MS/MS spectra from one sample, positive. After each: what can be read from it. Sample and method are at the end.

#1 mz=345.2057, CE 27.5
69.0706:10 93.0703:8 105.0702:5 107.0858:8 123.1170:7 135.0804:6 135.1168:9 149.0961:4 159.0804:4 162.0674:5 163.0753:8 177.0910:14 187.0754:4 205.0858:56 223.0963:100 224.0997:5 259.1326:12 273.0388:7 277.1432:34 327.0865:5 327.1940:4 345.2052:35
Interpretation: Ion formula C21H29O4+; adduct and structure open. (p = 1.00).

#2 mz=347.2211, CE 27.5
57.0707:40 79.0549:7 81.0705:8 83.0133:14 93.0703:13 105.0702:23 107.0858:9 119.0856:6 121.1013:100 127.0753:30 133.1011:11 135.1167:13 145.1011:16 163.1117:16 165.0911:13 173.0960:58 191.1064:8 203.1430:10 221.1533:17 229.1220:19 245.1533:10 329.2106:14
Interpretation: Ion formula C21H31O4+; adduct and structure open. (p = 1.00).

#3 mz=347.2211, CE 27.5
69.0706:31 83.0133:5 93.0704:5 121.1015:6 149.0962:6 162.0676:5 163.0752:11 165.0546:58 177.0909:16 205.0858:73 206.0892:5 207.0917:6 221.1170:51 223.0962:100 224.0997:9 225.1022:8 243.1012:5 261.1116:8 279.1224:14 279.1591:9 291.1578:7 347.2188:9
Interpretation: Likely formula C21H30O4 ([M+H]+, ion C21H31O4+). (p = 0.87).

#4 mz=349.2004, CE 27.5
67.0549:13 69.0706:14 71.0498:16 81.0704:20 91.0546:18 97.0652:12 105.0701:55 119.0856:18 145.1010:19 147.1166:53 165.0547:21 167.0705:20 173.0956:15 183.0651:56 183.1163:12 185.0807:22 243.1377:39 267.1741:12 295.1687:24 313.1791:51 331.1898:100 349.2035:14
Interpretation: Ion formula C20H29O5+; adduct and structure open. (p = 0.99).

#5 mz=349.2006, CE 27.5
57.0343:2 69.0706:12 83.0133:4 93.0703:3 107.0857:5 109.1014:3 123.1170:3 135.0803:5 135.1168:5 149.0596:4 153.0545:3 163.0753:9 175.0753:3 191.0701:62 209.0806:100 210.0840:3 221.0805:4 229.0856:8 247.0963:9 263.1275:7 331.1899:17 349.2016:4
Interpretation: Ion formula C20H29O5+; adduct and structure open. (p = 1.00).

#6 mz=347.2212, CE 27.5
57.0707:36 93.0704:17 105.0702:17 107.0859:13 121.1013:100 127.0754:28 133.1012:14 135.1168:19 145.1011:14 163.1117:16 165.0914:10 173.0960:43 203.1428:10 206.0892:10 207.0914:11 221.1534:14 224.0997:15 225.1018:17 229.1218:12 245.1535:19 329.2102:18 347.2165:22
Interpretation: Ion formula C21H31O4+; adduct and structure open. (p = 1.00).

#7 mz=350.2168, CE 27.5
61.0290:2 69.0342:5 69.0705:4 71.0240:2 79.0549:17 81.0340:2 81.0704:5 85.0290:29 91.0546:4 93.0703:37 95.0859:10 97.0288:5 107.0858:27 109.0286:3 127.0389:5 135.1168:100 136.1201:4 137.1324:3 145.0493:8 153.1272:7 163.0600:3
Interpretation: Likely formula C16H28O7 ([M+NH4]+, ion C16H32NO7+). Likely class: Prenol lipids. (p = 0.97).
Structure candidates for C16H28O7 [M+NH4]+, most likely first: 5% CC(C)C1(OC2OC(CO)C(O)C(O)C2O)CC=C(CO)CC1; 5% CC(C)=CCC(O)C(C)=CCOC1OC(CO)C(O)C(O)C1O; 90% other

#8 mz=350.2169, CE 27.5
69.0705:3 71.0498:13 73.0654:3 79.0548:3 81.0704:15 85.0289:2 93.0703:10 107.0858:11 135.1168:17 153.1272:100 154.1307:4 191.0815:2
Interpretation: Likely formula C16H28O7 ([M+NH4]+, ion C16H32NO7+). (p = 0.99).

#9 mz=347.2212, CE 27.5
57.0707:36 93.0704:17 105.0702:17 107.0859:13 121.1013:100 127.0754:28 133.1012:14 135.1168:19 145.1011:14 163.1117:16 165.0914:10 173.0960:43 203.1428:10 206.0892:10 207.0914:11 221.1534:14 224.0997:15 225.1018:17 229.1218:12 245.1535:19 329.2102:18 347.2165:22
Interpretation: Ion formula C21H31O4+; adduct and structure open. (p = 1.00).

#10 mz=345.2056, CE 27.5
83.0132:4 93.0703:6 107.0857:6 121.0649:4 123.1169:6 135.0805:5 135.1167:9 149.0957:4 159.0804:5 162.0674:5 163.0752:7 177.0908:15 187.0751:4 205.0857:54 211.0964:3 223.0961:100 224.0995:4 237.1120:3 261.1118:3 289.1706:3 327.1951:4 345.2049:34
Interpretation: Ion formula C21H29O4+; adduct and structure open. (p = 1.00).

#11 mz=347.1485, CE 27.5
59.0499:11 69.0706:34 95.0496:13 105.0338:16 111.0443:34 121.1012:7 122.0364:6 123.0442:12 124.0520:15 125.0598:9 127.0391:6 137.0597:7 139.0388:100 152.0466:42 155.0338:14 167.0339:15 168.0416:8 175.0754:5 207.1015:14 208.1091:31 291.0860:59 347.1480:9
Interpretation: Ion formula C19H23O6+; adduct and structure open. (p = 1.00).

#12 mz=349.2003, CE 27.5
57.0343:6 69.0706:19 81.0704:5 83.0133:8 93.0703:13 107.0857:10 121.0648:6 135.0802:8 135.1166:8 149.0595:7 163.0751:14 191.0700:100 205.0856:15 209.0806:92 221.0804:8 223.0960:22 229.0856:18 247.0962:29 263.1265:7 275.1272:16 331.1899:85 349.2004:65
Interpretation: Ion formula C20H29O5+; adduct and structure open. (p = 1.00).

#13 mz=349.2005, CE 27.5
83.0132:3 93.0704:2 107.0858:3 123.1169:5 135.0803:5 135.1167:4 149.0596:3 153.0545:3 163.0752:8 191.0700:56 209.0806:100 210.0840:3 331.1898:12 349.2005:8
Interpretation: Ion formula C20H29O5+; adduct and structure open. (p = 1.00).

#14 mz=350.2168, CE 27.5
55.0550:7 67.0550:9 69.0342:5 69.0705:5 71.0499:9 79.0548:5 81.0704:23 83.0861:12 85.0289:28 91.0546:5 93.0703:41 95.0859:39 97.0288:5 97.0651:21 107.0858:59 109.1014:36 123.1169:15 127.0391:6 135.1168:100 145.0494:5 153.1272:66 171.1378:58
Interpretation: Likely formula C16H28O7 ([M+NH4]+, ion C16H32NO7+). (p = 0.98).

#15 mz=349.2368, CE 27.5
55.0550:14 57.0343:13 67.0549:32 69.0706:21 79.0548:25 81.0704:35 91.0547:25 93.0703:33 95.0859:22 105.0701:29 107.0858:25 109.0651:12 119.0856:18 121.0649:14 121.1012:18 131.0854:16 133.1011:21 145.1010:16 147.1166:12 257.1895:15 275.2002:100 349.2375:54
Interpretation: Ion formula C21H33O4+; adduct and structure open. (p = 1.00).
Structure candidates for C21H34O5 [M+H-H2O]+, most likely first: 38% CCC=CCC1C(=O)C=CC1CCCCCCCC(=O)OCC(O)CO; 62% other

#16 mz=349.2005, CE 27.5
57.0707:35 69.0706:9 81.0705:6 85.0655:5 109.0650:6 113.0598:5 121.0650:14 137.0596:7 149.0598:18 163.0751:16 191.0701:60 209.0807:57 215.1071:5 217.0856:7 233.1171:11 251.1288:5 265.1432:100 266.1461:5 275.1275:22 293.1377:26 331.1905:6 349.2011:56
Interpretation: Ion formula C20H29O5+; adduct and structure open. (p = 1.00).

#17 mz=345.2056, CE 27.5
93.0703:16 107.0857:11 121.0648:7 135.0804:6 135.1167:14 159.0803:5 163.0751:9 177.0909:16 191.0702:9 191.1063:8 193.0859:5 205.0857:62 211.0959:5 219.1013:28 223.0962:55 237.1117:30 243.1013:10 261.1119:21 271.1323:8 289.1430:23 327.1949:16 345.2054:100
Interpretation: Ion formula C21H29O4+; adduct and structure open. (p = 1.00).

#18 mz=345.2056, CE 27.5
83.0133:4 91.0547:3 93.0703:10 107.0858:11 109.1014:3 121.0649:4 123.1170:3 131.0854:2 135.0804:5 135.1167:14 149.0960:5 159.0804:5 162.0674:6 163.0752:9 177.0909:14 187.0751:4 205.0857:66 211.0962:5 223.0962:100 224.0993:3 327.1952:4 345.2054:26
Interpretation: Ion formula C21H29O4+; adduct and structure open. (p = 1.00).

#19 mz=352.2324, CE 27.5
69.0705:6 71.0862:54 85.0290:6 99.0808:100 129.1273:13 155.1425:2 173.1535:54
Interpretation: Likely formula C16H30O7 ([M+NH4]+, ion C16H34NO7+). (p = 0.99).

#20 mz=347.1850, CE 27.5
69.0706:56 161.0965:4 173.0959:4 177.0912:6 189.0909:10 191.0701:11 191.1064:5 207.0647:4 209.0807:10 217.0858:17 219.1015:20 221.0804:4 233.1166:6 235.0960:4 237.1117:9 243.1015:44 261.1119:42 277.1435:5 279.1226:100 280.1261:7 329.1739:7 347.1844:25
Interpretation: Ion formula C20H27O5+; adduct and structure open. (p = 0.99).

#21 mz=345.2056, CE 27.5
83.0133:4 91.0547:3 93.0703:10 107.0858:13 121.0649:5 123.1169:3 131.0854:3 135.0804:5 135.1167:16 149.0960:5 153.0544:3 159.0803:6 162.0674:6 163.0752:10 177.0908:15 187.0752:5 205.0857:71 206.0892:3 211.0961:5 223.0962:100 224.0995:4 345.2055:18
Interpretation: Ion formula C21H29O4+; adduct and structure open. (p = 1.00).

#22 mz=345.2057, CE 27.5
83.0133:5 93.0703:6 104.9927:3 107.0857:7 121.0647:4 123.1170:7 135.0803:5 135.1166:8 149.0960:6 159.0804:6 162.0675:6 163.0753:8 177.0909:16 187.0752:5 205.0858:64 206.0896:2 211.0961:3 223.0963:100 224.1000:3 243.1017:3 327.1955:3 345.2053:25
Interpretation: Ion formula C21H29O4+; adduct and structure open. (p = 1.00).

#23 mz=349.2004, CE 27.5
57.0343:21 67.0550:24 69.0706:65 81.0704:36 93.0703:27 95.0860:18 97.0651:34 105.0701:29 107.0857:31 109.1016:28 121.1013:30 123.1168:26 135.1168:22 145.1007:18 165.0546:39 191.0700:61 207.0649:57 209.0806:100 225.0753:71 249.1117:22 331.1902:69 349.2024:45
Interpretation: Ion formula C20H29O5+; adduct and structure open. (p = 0.98).

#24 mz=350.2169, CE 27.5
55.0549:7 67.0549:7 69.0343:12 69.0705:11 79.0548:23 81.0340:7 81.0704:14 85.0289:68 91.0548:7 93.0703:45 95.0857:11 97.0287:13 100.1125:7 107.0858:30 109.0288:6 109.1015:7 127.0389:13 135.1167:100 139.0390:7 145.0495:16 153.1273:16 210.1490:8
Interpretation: Ion formula C16H32NO7+; adduct and structure open. Likely class: Prenol lipids. (p = 1.00).

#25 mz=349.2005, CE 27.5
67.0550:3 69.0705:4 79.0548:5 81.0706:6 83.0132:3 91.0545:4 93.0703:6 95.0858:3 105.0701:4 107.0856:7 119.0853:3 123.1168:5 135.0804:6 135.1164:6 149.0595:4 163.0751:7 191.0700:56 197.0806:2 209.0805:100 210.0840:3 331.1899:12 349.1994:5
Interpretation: Ion formula C20H29O5+; adduct and structure open. (p = 1.00).

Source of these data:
Organism listed for the study: Hypericum longistylum
Mass spectrometer: Q Exactive
Dataset: Reference metabolome of Hypericum longistylum, several tissues, redundant spectra removed
